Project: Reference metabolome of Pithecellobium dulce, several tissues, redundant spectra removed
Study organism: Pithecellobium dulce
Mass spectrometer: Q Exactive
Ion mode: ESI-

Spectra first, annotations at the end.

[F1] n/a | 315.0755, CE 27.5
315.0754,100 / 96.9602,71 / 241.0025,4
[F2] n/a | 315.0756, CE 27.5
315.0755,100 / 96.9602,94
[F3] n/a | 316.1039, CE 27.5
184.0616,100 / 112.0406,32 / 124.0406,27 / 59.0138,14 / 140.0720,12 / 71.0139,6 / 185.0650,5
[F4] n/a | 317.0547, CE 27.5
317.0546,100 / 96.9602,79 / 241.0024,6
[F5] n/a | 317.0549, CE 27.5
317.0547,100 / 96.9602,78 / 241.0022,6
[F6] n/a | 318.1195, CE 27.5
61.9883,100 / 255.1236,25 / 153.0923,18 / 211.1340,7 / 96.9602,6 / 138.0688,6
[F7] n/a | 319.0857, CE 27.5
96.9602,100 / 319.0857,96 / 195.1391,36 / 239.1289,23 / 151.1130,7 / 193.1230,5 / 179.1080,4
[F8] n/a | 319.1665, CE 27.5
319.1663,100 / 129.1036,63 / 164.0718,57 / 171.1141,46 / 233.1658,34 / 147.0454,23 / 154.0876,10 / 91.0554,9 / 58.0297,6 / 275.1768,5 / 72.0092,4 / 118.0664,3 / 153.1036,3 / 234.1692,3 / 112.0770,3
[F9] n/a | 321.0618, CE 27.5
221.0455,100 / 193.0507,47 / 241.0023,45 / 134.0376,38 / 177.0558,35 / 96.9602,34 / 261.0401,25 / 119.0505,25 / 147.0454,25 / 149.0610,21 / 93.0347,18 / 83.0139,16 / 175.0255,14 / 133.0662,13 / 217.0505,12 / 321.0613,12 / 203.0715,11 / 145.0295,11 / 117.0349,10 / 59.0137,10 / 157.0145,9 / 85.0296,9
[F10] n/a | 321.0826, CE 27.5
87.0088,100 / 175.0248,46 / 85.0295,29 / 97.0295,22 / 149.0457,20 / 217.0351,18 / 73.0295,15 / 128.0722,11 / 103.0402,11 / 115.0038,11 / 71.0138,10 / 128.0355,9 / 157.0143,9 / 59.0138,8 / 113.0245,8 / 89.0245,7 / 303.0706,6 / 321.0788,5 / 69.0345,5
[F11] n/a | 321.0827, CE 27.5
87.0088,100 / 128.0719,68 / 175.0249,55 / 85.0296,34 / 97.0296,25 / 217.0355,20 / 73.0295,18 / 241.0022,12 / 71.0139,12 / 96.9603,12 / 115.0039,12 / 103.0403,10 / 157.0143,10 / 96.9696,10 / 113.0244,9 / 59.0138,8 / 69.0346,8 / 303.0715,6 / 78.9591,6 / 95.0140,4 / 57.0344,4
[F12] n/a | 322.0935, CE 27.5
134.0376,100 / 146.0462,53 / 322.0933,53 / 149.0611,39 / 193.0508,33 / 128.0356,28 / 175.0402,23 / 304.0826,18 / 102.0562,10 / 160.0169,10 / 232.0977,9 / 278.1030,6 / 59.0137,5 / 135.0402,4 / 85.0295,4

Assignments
F1 (315.0755): Ion C10H19O9S-, likely [M-H]- of C10H20O9S; structure open. Likely class: Organooxygen compounds.
Candidates for C10H20O9S [M-H]-, with the chance of each: 9% CC(C)COC1OC(CO)C(O)C(OS(=O)(=O)O)C1O | 5% CCCCOC1OC(CO)C(O)C(OS(=O)(=O)O)C1O (in silico) | 3% CC(C)COC1OC(COS(=O)(=O)O)C(O)C(O)C1O | 83% not listed
F2 (315.0756): Ion C10H19O9S-, likely [M-H]- of C10H20O9S; structure open. Likely class: Organooxygen compounds.
Candidates for C10H20O9S [M-H]-, with the chance of each: 9% CC(C)COC1OC(CO)C(O)C(OS(=O)(=O)O)C1O | 5% CCCCOC1OC(CO)C(O)C(OS(=O)(=O)O)C1O (in silico) | 3% CC(C)COC1OC(COS(=O)(=O)O)C(O)C(O)C1O | 83% not listed
F3 (316.1039): Ion C13H18NO8-, likely [M-H]- of C13H19NO8; structure open.
F4 (317.0547): Ion C9H17O10S-, likely [M-H]- of C9H18O10S; structure open.
F5 (317.0549): Ion C9H17O10S-, likely [M-H]- of C9H18O10S; structure open.
F6 (318.1195): Composition C13H20NO8-; not identified further.
F7 (319.0857): Ion C13H19O7S-, likely [M-H]- of C13H20O7S; structure open.
F8 (319.1665): Composition C17H23N2O4-; not identified further. Likely class: Carboxylic acids and derivatives.
F9 (321.0618): Main product ions: 261.0401 C13H9O6-, 221.0455 C11H9O5-, 193.0507 C10H9O4-, 177.0558 C10H9O3-, 147.0454 C9H7O2-, 119.0505 C8H7O-. Composition C15H13O8-; not identified further.
F10 (321.0826): Ion C12H17O10-, likely [M-H]- of C12H18O10; structure open.
Candidates for C12H18O10 [M-H]-, with the chance of each: 18% Lepidimoic acid, CC1OC(O)C(OC2OC(C(=O)O)=CC(O)C2O)C(O)C1O | 6% CC(O)C(O)C(O)C(C=O)OC1OC(C(=O)O)=CC(O)C1O | 6% CC(O)C1OC(O)C(OC2OC(C(=O)O)=CC(O)C2O)C1O | 3% O=C1OC(C(O)CO)C(O)=C1OC1OC(CO)C(O)CC1O | 67% not listed
F11 (321.0827): Ion C12H17O10-, likely [M-H]- of C12H18O10; structure open.
Candidates for C12H18O10 [M-H]-, with the chance of each: 18% Lepidimoic acid, CC1OC(O)C(OC2OC(C(=O)O)=CC(O)C2O)C(O)C1O | 6% CC(O)C(O)C(O)C(C=O)OC1OC(C(=O)O)=CC(O)C1O | 6% CC(O)C1OC(O)C(OC2OC(C(=O)O)=CC(O)C2O)C1O | 3% O=C1OC(C(O)CO)C(O)=C1OC1OC(CO)C(O)CC1O | 67% not listed
F12 (322.0935): Composition C15H16NO7-; not identified further. Likely class: Carboxylic acids and derivatives.
